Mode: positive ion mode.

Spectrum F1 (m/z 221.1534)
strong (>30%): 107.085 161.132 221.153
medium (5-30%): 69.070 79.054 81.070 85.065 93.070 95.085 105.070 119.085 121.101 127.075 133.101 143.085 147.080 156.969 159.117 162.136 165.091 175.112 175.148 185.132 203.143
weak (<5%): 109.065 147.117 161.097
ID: Ion C14H21O2+, likely [M+H]+ of C14H20O2; structure open. Observed at 5.1 min.
Fragment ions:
- 221.153 C14H21O2+ precursor
- 203.143 C14H19O+ (loss of H2O)
- 185.132 C14H17+ (loss of 2 H2O)
- 175.148 C13H19+ (loss of CH2O2)
- 175.112 C12H15O+ (loss of C2H6O)
- 165.091 C10H13O2+ (loss of C4H8)
- 161.132 C12H17+ (loss of C2H4O2)
- 161.097 C11H13O+ (loss of C3H8O)
- 159.117 C12H15+ (loss of C2H6O2)
- 147.117 C11H15+ (loss of C3H6O2)
- 147.080 C10H11O+ (loss of C4H10O)
- 143.085 C11H11+ (loss of C3H10O2)
- 133.101 C10H13+ (loss of C4H8O2)
- 127.075 C7H11O2+ (loss of C7H10)
- 121.101 C9H13+ (loss of C5H8O2)
- 119.085 C9H11+ (loss of C5H10O2)
- 109.065 C7H9O+ (loss of C7H12O)
- 107.085 C8H11+ (loss of C6H10O2)
- 105.070 C8H9+ (loss of C6H12O2)
- 95.085 C7H11+ (loss of C7H10O2)
- 93.070 C7H9+ (loss of C7H12O2)
- 85.065 C5H9O+ (loss of C9H12O)
- 81.070 C6H9+ (loss of C8H12O2)
- 79.054 C6H7+ (loss of C8H14O2)
- 69.070 C5H9+ (loss of C9H12O2)

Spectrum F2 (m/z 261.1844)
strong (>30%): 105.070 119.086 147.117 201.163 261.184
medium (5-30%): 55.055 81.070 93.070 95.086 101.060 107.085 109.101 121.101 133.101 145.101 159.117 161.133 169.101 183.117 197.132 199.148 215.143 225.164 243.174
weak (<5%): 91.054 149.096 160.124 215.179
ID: Ion formula C17H25O2+; adduct and structure open. Observed at 5.1 min.
Fragment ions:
- 261.184 C17H25O2+ precursor
- 243.174 C17H23O+ (loss of H2O)
- 225.164 C17H21+ (loss of 2 H2O)
- 215.179 C16H23+ (loss of CH2O2)
- 215.143 C15H19O+ (loss of C2H6O)
- 201.163 C15H21+ (loss of C2H4O2)
- 199.148 C15H19+ (loss of C2H6O2)
- 197.132 C15H17+ (loss of C2H8O2)
- 183.117 C14H15+ (loss of C3H10O2)
- 161.133 C12H17+ (loss of C5H8O2)
- 160.124 C12H16+•
- 159.117 C12H15+ (loss of C5H10O2)
- 149.096 C10H13O+ (loss of C7H12O)
- 147.117 C11H15+ (loss of C6H10O2)
- 145.101 C11H13+ (loss of C6H12O2)
- 133.101 C10H13+ (loss of C7H12O2)
- 121.101 C9H13+ (loss of C8H12O2)
- 119.086 C9H11+ (loss of C8H14O2)
- 109.101 C8H13+ (loss of C9H12O2)
- 107.085 C8H11+ (loss of C9H14O2)
- 105.070 C8H9+ (loss of C9H16O2)
- 101.060 C5H9O2+ (loss of C12H16)
- 95.086 C7H11+ (loss of C10H14O2)
- 93.070 C7H9+ (loss of C10H16O2)
- 91.054 C7H7+ (loss of C10H18O2)
- 81.070 C6H9+ (loss of C11H16O2)
- 55.055 C4H7+

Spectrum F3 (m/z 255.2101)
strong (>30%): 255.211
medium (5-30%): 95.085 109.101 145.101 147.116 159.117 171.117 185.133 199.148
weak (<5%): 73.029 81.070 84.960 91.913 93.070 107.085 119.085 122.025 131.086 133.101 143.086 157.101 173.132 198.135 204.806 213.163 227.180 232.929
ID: Ion formula C19H27+; adduct and structure open. Observed at 5.1 min.
Fragment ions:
- 255.211 C19H27+ precursor
- 227.180 C17H23+ (loss of C2H4)
- 213.163 C16H21+ (loss of C3H6)
- 199.148 C15H19+ (loss of C4H8)
- 185.133 C14H17+ (loss of C5H10)
- 173.132 C13H17+ (loss of C6H10)
- 171.117 C13H15+ (loss of C6H12)
- 159.117 C12H15+ (loss of C7H12)
- 157.101 C12H13+ (loss of C7H14)
- 147.116 C11H15+ (loss of C8H12)
- 145.101 C11H13+ (loss of C8H14)
- 143.086 C11H11+ (loss of C8H16)
- 133.101 C10H13+ (loss of C9H14)
- 131.086 C10H11+ (loss of C9H16)
- 119.085 C9H11+ (loss of C10H16)
- 109.101 C8H13+ (loss of C11H14)
- 107.085 C8H11+ (loss of C11H16)
- 95.085 C7H11+ (loss of C12H16)
- 93.070 C7H9+ (loss of C12H18)
- 81.070 C6H9+ (loss of C13H18)

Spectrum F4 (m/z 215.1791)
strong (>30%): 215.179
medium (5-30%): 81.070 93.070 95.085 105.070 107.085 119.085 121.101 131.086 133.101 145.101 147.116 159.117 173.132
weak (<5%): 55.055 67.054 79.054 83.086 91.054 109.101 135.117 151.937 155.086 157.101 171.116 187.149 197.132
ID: Ion formula C16H23+; adduct and structure open. Observed at 5.1 min.
Fragment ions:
- 215.179 C16H23+ precursor
- 187.149 C14H19+ (loss of C2H4)
- 173.132 C13H17+ (loss of C3H6)
- 171.116 C13H15+ (loss of C3H8)
- 159.117 C12H15+ (loss of C4H8)
- 157.101 C12H13+ (loss of C4H10)
- 147.116 C11H15+ (loss of C5H8)
- 145.101 C11H13+ (loss of C5H10)
- 135.117 C10H15+ (loss of C6H8)
- 133.101 C10H13+ (loss of C6H10)
- 131.086 C10H11+ (loss of C6H12)
- 121.101 C9H13+ (loss of C7H10)
- 119.085 C9H11+ (loss of C7H12)
- 109.101 C8H13+ (loss of C8H10)
- 107.085 C8H11+ (loss of C8H12)
- 105.070 C8H9+ (loss of C8H14)
- 95.085 C7H11+ (loss of C9H12)
- 93.070 C7H9+ (loss of C9H14)
- 91.054 C7H7+ (loss of C9H16)
- 83.086 C6H11+ (loss of C10H12)
- 81.070 C6H9+ (loss of C10H14)
- 79.054 C6H7+ (loss of C10H16)
- 67.054 C5H7+ (loss of C11H16)
- 55.055 C4H7+ (loss of C12H16)

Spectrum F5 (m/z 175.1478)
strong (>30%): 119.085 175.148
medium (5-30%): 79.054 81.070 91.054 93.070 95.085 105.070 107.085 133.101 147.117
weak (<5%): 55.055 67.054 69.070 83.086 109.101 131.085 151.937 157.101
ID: Ion formula C13H19+; adduct and structure open. Observed at 5.1 min.
Fragment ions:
- 175.148 C13H19+ precursor
- 147.117 C11H15+ (loss of C2H4)
- 133.101 C10H13+ (loss of C3H6)
- 131.085 C10H11+ (loss of C3H8)
- 119.085 C9H11+ (loss of C4H8)
- 109.101 C8H13+ (loss of C5H6)
- 107.085 C8H11+ (loss of C5H8)
- 105.070 C8H9+ (loss of C5H10)
- 95.085 C7H11+ (loss of C6H8)
- 93.070 C7H9+ (loss of C6H10)
- 91.054 C7H7+ (loss of C6H12)
- 83.086 C6H11+ (loss of C7H8)
- 81.070 C6H9+ (loss of C7H10)
- 79.054 C6H7+ (loss of C7H12)
- 69.070 C5H9+ (loss of C8H10)
- 67.054 C5H7+ (loss of C8H12)
- 55.055 C4H7+ (loss of C9H12)

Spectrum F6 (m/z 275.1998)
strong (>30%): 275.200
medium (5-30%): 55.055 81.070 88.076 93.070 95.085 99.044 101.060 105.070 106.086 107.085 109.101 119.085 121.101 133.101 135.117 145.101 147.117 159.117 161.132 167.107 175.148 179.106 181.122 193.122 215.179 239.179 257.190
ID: Ion formula C18H27O2+; adduct and structure open. Observed at 5.1 min.
Fragment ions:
- 275.200 C18H27O2+ precursor
- 257.190 C18H25O+ (loss of H2O)
- 239.179 C18H23+ (loss of 2 H2O)
- 215.179 C16H23+ (loss of C2H4O2)
- 193.122 C12H17O2+ (loss of C6H10)
- 181.122 C11H17O2+ (loss of C7H10)
- 179.106 C11H15O2+ (loss of C7H12)
- 175.148 C13H19+ (loss of C5H8O2)
- 167.107 C10H15O2+ (loss of C8H12)
- 161.132 C12H17+ (loss of C6H10O2)
- 159.117 C12H15+ (loss of C6H12O2)
- 147.117 C11H15+ (loss of C7H12O2)
- 145.101 C11H13+ (loss of C7H14O2)
- 135.117 C10H15+ (loss of C8H12O2)
- 133.101 C10H13+ (loss of C8H14O2)
- 121.101 C9H13+ (loss of C9H14O2)
- 119.085 C9H11+ (loss of C9H16O2)
- 109.101 C8H13+ (loss of C10H14O2)
- 107.085 C8H11+ (loss of C10H16O2)
- 105.070 C8H9+ (loss of C10H18O2)
- 101.060 C5H9O2+ (loss of C13H18)
- 99.044 C5H7O2+ (loss of C13H20)
- 95.085 C7H11+ (loss of C11H16O2)
- 93.070 C7H9+ (loss of C11H18O2)
- 81.070 C6H9+ (loss of C12H18O2)
- 55.055 C4H7+

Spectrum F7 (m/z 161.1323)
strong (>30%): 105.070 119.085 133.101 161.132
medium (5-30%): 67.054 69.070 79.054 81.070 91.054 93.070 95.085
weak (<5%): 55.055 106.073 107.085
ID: Ion formula C12H17+; adduct and structure open. Observed at 5.1 min.
Fragment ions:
- 161.132 C12H17+ precursor
- 133.101 C10H13+ (loss of C2H4)
- 119.085 C9H11+ (loss of C3H6)
- 107.085 C8H11+ (loss of C4H6)
- 105.070 C8H9+ (loss of C4H8)
- 95.085 C7H11+ (loss of C5H6)
- 93.070 C7H9+ (loss of C5H8)
- 91.054 C7H7+ (loss of C5H10)
- 81.070 C6H9+ (loss of C6H8)
- 79.054 C6H7+ (loss of C6H10)
- 69.070 C5H9+ (loss of C7H8)
- 67.054 C5H7+ (loss of C7H10)
- 55.055 C4H7+ (loss of C8H10)

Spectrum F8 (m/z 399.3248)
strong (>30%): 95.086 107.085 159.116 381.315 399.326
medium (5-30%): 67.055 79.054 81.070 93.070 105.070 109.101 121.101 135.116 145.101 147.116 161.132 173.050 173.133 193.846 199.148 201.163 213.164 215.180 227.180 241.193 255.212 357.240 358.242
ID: Ion formula C27H43O2+; adduct and structure open. Class: Steroids and steroid derivatives. Observed at 5.0 min.
Fragment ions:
- 399.326 C27H43O2+ precursor
- 381.315 C27H41O+ (loss of H2O)
- 227.180 C17H23+ (loss of C10H20O2)
- 215.180 C16H23+ (loss of C11H20O2)
- 213.164 C16H21+ (loss of C11H22O2)
- 201.163 C15H21+ (loss of C12H22O2)
- 199.148 C15H19+
- 173.133 C13H17+
- 161.132 C12H17+
- 159.116 C12H15+
- 147.116 C11H15+
- 145.101 C11H13+
- 135.116 C10H15+
- 121.101 C9H13+
- 109.101 C8H13+
- 107.085 C8H11+
- 105.070 C8H9+
- 95.086 C7H11+
- 93.070 C7H9+
- 81.070 C6H9+
- 79.054 C6H7+
- 67.055 C5H7+

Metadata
Sample origin: Rattus
MS platform: Q Exactive
Preparation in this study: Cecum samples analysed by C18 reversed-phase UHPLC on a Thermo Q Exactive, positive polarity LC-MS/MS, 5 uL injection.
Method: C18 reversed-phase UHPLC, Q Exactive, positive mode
Material: cecum
Study: SEED - Rat Cecum
